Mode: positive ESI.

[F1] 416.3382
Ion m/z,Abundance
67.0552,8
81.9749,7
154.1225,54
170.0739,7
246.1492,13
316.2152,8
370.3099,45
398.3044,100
Unassigned. Retention 376 s.

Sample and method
Sample origin: Homo sapiens
Instrument: Q Exactive
Material: feces
Clinical group: rheumatoid arthritis
Time: visit T3
Extract: methanol-water (1:1)
Method: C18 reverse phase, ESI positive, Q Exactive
Treatment: anti-inflammatory diet
Project: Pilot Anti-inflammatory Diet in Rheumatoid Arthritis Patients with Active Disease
